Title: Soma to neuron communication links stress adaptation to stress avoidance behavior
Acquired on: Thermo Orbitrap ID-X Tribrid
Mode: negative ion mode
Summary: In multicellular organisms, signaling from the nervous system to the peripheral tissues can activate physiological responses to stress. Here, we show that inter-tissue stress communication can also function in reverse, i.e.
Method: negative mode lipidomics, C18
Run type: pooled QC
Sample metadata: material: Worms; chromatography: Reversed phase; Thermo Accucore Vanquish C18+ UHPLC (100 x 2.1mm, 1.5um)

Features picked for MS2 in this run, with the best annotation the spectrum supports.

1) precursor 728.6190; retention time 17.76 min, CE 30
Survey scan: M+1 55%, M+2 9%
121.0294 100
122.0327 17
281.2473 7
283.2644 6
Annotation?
No confident match or formula.

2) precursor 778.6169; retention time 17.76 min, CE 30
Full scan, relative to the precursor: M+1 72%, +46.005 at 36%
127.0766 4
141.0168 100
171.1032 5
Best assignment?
No annotation.

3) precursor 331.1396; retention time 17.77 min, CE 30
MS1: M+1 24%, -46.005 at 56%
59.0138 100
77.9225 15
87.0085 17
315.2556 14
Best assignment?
Composition C15H23O8-; not identified further. Confidence 0.94.
Peaks:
59.0138 C2H3O2-
87.0085 C3H3O3-

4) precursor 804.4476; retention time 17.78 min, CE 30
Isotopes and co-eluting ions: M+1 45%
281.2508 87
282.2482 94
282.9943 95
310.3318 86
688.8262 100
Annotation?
Unassigned.

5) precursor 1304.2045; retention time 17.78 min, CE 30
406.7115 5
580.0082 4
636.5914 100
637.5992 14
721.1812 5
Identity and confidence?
Unknown.

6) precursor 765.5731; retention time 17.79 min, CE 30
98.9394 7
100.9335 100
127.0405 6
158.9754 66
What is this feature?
No confident match or formula.

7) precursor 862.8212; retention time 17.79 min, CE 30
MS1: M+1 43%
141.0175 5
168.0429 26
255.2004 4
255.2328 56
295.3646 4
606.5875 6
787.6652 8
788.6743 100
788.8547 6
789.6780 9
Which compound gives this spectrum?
Unassigned.

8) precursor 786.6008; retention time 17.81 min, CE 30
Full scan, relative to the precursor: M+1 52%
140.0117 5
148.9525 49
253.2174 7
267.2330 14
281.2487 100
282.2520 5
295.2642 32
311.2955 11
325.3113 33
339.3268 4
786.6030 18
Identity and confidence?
PE 18:1_21:0, C44H86NO8P, [M-H]-; phosphatidylethanolamine by its class-specific fragments. Double-bond positions are not determined.
Peaks:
140.0117 C2H7NO4P-
148.9525 C2NO5P-•
253.2174 C16H29O2-
267.2330 C17H31O2-
281.2487 C18H33O2-
295.2642 C19H35O2-
311.2955 C20H39O2-
325.3113 C21H41O2-
339.3268 C22H43O2-
786.6030 C44H85NO8P- precursor

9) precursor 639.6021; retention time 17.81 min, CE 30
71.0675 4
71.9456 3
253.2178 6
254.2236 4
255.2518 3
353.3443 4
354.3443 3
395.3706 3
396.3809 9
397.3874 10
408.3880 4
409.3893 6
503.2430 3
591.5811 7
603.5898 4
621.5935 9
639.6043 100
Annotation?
No confident match or formula.

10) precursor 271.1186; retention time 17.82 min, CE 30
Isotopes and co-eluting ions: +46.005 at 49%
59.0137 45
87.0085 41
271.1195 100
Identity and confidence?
Composition C13H19O6-; not identified further. Confidence 0.98.
Peaks:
59.0137 C2H3O2-
87.0085 C3H3O3- (C10H16O3 lost)
271.1195 C13H19O6- precursor

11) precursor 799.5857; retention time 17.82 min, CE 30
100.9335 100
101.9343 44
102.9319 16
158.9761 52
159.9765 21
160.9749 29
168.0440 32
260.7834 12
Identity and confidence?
Unassigned.

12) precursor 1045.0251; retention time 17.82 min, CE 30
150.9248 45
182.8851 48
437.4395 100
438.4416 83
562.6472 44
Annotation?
Unassigned.

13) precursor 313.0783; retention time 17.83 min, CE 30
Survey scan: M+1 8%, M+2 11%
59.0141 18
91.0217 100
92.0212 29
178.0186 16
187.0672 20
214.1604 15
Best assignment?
No annotation.

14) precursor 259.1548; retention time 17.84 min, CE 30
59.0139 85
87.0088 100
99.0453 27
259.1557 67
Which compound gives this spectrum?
Composition C13H23O5-; not identified further. Confidence 1.00.
Peaks:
59.0139 C2H3O2-
87.0088 C3H3O3- (C10H20O2 lost)
99.0453 C5H7O2- (C8H16O3 lost)
259.1557 C13H23O5- precursor

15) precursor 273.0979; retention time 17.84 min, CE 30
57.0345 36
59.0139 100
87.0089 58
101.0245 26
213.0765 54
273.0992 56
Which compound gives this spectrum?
Composition C12H17O7-; not identified further. Confidence 0.99.
Peaks:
57.0345 C3H5O-
59.0139 C2H3O2-
87.0089 C3H3O3- (C9H14O4 lost)
101.0245 C4H5O3- (C8H12O4 lost)
213.0765 C10H13O5- (C2H4O2 lost)
273.0992 C12H17O7- precursor

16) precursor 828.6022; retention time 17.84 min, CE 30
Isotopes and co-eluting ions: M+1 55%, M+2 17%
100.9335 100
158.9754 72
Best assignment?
No confident match or formula.

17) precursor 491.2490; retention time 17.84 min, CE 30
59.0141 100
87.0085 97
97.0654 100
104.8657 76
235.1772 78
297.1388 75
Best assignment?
Composition C23H39O11-; not identified further. This ion alone may not settle the call. Confidence 0.93.
Peaks:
59.0141 C2H3O2-
87.0085 C3H3O3-
97.0654 C6H9O-

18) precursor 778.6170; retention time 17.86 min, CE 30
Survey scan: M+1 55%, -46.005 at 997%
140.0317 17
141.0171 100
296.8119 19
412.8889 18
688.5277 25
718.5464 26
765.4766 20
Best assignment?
Unassigned.

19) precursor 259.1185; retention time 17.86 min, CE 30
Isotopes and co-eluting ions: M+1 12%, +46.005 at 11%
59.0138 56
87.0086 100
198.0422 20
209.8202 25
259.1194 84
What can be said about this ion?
Composition C12H19O6-; not identified further. Confidence 0.96.
Peaks:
59.0138 C2H3O2-
87.0086 C3H3O3- (C9H16O3 lost)
259.1194 C12H19O6- precursor

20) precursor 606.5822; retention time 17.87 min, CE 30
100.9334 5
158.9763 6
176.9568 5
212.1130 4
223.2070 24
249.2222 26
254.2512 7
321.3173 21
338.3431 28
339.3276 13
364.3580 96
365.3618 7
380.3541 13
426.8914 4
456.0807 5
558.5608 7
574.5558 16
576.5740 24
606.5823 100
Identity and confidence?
Likely formula C39H77NO3 ([M-H]-, ion C39H76NO3-). Confidence 0.99.
Peaks:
223.2070 C15H27O-
249.2222 C17H29O-
338.3431 C22H44NO-
339.3276 C22H43O2-
364.3580 C24H46NO-
380.3541 C24H46NO2-
558.5608 C38H72NO- (CH4O2 lost)
574.5558 C38H72NO2- (CH4O lost)
606.5823 C39H76NO3- precursor

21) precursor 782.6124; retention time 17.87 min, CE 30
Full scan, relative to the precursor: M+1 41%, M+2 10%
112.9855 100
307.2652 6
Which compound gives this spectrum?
Unassigned.

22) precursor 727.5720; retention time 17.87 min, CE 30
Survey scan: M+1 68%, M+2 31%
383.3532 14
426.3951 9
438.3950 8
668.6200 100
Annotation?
Unassigned.
